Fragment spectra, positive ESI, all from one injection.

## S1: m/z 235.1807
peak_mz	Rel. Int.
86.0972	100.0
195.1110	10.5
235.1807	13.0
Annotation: Likely formula C14H22N2O ([M+H]+, ion C14H23N2O+). Confidence 0.98. RT = 0.8 min

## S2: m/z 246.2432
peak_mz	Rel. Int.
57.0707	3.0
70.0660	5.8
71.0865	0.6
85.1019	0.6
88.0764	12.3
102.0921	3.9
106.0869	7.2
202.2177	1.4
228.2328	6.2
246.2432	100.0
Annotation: Main product ions: 228.2328 C14H30NO+, 202.2177 C12H28NO+, 85.1019 C6H13+, 57.0707 C4H9+. Composition C14H32NO2+; not identified further. Confidence 1.00. RT = 0.9 min

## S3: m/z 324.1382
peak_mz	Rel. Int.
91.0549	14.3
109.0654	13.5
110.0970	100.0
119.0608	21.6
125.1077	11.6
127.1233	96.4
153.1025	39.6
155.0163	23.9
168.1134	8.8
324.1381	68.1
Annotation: [M+H]+ of Gliclazide (C15H21N3O3S); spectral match. N(C(=O)NN1CC2CCCC2C1)S(=O)(=O)c1ccc(C)cc1. Belongs to Benzene and substituted derivatives. RT = 0.9 min

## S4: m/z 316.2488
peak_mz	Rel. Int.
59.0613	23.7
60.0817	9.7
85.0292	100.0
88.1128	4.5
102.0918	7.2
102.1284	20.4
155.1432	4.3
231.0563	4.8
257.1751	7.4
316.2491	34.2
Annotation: Fragments: 102.1284 C6H16N+, 85.0292 C4H5O2+. acylcarnitine; CAR 10:0; C17H33NO4; [M+H]+. RT = 0.9 min

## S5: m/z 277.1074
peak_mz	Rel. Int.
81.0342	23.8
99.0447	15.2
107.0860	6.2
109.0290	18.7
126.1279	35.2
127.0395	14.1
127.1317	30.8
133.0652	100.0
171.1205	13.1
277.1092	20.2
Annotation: Main product ions: 133.0652 C9H9O+, 81.0342 C5H5O+. Composition C15H17O5+; not identified further. Confidence 0.97. RT = 1.0 min

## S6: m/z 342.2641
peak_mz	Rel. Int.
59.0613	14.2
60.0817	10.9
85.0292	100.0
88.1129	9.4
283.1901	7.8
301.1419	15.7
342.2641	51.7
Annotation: Peaks explained: 85.0292 C4H5O2+, 60.0817 C3H10N+. Level 3: CAR 12:1 | C19H35NO4 | [M+H]+. The chain is known only by its carbons and double bonds. RT = 1.0 min

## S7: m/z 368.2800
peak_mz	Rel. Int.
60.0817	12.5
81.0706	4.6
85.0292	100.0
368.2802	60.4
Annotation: Assigned ions: 85.0292 C4H5O2+, 81.0706 C6H9+, 60.0817 C3H10N+. Lipid: CAR 14:2 (C21H37NO4, [M+H]+). RT = 1.0 min

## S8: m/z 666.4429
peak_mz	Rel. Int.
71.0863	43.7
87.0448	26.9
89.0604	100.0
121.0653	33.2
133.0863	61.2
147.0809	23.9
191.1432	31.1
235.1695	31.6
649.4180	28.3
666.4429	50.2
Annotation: Main product ions: 133.0863 C6H13O3+, 89.0604 C4H9O2+. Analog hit: Nonoxynol-9 | CCCCCCCCCc1ccc(OCCOCCOCCOCCOCCOCCOCCOCCOCCO)cc1 | [M+NH4]+ | delta +31.9898 | +O2. Ion C33H64NO12+, neutral C33H60O12. The scaffold is a hypothesis. RT = 1.0 min

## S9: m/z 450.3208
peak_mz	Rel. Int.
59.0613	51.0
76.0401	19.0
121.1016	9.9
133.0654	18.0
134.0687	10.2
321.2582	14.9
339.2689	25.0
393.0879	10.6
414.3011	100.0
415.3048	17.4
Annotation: Glycoursodeoxycholic acid, CC(CCC(=O)NCC(=O)O)C1CCC2C3C(O)CC4CC(O)CCC4(C)C3CCC12C or a close isomer (C26H43NO5, [M+H]+). Likely class: Steroids and steroid derivatives. Confidence 0.96. RT = 1.0 min.
Candidates for C26H43NO5 [M+H]+, with the chance of each: 0.30 Glycoursodeoxycholic acid, CC(CCC(=O)NCC(=O)O)C1CCC2C3C(O)CC4CC(O)CCC4(C)C3CCC12C; 0.70 something else

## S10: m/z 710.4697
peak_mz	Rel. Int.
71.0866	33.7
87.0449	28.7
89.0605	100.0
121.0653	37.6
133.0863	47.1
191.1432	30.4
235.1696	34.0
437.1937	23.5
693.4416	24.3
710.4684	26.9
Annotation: Likely formula C35H64O13 ([M+NH4]+, ion C35H68NO13+). Confidence 0.98. RT = 1.0 min.
Candidates for C35H64O13 [M+NH4]+, with the chance of each: 0.19 CCC(C)(C)c1ccc(OCCOCCOCCOCCOCCOCCOCCOCCOCCOCCOCCOCCO)cc1 (in silico); 0.81 something else

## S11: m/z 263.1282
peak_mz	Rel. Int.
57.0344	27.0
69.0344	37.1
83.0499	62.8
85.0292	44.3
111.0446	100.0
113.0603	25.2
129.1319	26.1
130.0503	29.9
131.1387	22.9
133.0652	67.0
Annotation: Composition C15H19O4+; not identified further. Confidence 0.99. RT = 1.0 min

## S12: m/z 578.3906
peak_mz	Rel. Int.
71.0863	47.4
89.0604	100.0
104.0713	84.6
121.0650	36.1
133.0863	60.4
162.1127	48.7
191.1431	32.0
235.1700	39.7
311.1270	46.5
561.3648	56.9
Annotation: Composition C29H56NO10+; not identified further. Confidence 0.97. RT = 1.0 min

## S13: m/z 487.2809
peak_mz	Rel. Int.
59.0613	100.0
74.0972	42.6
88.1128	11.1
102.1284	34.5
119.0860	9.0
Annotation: Composition C27H39N2O6+; not identified further. Another ion of the same compound would help confirm this. Confidence 0.95. RT = 1.0 min

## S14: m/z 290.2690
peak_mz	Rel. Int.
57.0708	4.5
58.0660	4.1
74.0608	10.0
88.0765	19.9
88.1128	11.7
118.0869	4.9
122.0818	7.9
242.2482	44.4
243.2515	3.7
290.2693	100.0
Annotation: Composition C16H36NO3+; not identified further. Likely class: Organonitrogen compounds. Confidence 0.99. RT = 1.1 min

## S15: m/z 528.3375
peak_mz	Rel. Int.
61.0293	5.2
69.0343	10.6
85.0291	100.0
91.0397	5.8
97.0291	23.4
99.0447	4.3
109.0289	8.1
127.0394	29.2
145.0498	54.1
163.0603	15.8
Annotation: Assigned ions: 163.0603 C6H11O5+, 145.0498 C6H9O4+, 127.0394 C6H7O3+, 97.0291 C5H5O2+, 85.0291 C4H5O2+, 69.0343 C4H5O+. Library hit: C(CCCCC)CCCCCCOC1OC(CO)C(OC2OC(CO)C(O)C(O)C2O)C(O)C1O; C24H46O11; [M+NH4]+. Branching and double-bond position are not determined by this spectrum. RT = 1.2 min

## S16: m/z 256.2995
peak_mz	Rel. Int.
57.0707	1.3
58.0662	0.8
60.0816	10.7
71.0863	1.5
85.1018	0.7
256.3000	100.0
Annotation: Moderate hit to Trimethyltetradecylammonium, CCCCCCCCCCCCCC[N+](C)(C)C; C17H38N as [M]+. The formula is firmer than the structure. Chain isomers are possible. RT = 1.2 min

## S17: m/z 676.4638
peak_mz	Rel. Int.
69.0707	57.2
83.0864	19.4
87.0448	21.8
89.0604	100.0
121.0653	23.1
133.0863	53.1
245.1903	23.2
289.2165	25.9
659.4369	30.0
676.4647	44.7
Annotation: Assigned ions: 289.2165 C19H29O2+, 133.0863 C6H13O3+, 89.0604 C4H9O2+, 69.0707 C5H9+. Likely formula C35H62O11 ([M+NH4]+, ion C35H66NO11+). Likely class: Phenol ethers. Confidence 0.96. RT = 1.3 min

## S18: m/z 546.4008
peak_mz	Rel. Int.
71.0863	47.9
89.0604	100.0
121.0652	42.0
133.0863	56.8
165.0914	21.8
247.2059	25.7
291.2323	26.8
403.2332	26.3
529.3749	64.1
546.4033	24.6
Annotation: Composition C29H56NO8+; not identified further. Likely class: Benzene and substituted derivatives. Confidence 1.00. RT = 1.4 min

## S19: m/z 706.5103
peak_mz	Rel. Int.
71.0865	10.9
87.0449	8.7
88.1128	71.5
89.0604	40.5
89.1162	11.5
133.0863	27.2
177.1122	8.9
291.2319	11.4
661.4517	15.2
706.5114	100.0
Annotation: Composition C37H72NO11+; not identified further. Confidence 0.91. RT = 1.4 min

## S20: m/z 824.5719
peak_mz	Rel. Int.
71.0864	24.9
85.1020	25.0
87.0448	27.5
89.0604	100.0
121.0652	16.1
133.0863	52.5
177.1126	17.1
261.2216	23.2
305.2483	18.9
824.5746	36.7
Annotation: Fragments: 133.0863 C6H13O3+, 89.0604 C4H9O2+. Likely formula C42H78O14 ([M+NH4]+, ion C42H82NO14+). Confidence 0.90. RT = 1.4 min.
Candidates for C42H78O14 [M+NH4]+, with the chance of each: 0.13 CCCCCCCCCCc1ccc(OCCOCCOCCOCCOCCOCCOCCOCCOCCOCCOCCOCCOCCO)cc1 (in silico); 0.87 something else

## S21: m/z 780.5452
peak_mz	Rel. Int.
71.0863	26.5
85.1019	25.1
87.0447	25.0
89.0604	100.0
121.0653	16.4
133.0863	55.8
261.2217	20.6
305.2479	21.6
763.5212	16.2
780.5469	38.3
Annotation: Likely formula C40H74O13 ([M+NH4]+, ion C40H78NO13+). Confidence 0.90. RT = 1.4 min.
Candidates for C40H74O13 [M+NH4]+, with the chance of each: 0.13 CCCCCCCCCCc1ccc(OCCOCCOCCOCCOCCOCCOCCOCCOCCOCCOCCOCCO)cc1 (in silico); 0.87 something else

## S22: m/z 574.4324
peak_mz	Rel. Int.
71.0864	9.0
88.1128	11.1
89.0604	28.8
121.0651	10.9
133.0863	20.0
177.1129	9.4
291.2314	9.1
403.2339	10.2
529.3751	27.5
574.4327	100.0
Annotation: Assigned ions: 529.3751 C29H53O8+, 403.2339 C20H35O8+, 121.0651 C8H9O+, 71.0864 C5H11+. Composition C31H60NO8+; not identified further. Confidence 0.92. RT = 1.5 min

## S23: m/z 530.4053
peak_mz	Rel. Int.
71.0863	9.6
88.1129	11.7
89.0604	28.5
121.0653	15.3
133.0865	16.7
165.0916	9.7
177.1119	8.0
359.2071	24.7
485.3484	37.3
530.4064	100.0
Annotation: Fragments: 485.3484 C27H49O7+, 359.2071 C18H31O7+. Composition C29H56NO7+; not identified further. Confidence 0.98. RT = 1.5 min

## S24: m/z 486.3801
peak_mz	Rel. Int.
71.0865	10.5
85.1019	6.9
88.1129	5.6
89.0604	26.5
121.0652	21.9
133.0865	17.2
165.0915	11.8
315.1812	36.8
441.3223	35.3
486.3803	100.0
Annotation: Likely formula C27H48O6 ([M+NH4]+, ion C27H52NO6+). Confidence 0.94. RT = 1.5 min

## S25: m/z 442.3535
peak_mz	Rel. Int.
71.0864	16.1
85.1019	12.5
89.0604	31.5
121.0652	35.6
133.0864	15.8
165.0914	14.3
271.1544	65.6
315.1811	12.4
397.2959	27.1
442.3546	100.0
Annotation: Composition C25H48NO5+; not identified further. Confidence 0.96. RT = 1.6 min

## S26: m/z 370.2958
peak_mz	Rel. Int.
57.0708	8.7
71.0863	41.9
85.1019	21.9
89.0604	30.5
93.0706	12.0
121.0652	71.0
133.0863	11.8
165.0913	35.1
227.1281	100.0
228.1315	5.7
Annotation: Likely formula C21H36O4 ([M+NH4]+, ion C21H40NO4+). Likely class: Phenol ethers. Confidence 0.98. RT = 1.6 min.
Candidates for C21H36O4 [M+NH4]+, with the chance of each: 0.29 CCCCCCC(C)(C)c1ccc(OCCOCCOCCO)cc1; 0.71 something else

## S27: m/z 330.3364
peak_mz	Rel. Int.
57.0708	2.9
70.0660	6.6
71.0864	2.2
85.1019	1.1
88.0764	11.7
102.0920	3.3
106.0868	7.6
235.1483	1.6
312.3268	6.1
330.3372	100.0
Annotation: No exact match. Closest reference: Lauryldiethanolamine, CCCCCCCCCCCCN(CCO)CCO ([M+H]+ 274.2741), shifted by +56.0626 (+C4H8). Likely C20H43NO2, observed as [M+H]+. Probably C4H8 more (longer chain); the site is not known. The formula is firmer than the structure. RT = 1.6 min

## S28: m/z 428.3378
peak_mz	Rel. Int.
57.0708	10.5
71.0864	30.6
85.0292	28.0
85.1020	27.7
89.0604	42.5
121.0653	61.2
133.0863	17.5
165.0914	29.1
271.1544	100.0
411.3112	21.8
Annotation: Likely formula C24H42O5 ([M+NH4]+, ion C24H46NO5+). Confidence 1.00. RT = 1.7 min

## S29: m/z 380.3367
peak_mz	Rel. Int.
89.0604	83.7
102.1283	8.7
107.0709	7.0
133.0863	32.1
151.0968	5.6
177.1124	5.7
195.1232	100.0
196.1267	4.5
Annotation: Composition C20H46NO5+; not identified further. Confidence 0.99. RT = 1.7 min

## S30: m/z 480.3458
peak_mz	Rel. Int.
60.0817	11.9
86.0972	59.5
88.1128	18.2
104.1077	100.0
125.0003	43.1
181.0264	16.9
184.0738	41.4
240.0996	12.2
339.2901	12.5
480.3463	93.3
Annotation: Composition C24H51NO6P+; not identified further. Likely class: Glycerophospholipids. Confidence 1.00. RT = 1.9 min

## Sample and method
Sample origin: Homo sapiens
Preparation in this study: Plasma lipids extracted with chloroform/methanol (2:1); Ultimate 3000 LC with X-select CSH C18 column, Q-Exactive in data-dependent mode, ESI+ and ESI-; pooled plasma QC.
Material: plasma
Extract: chloroform/methanol (2:1)
Method: positive mode (ESI+)
Study: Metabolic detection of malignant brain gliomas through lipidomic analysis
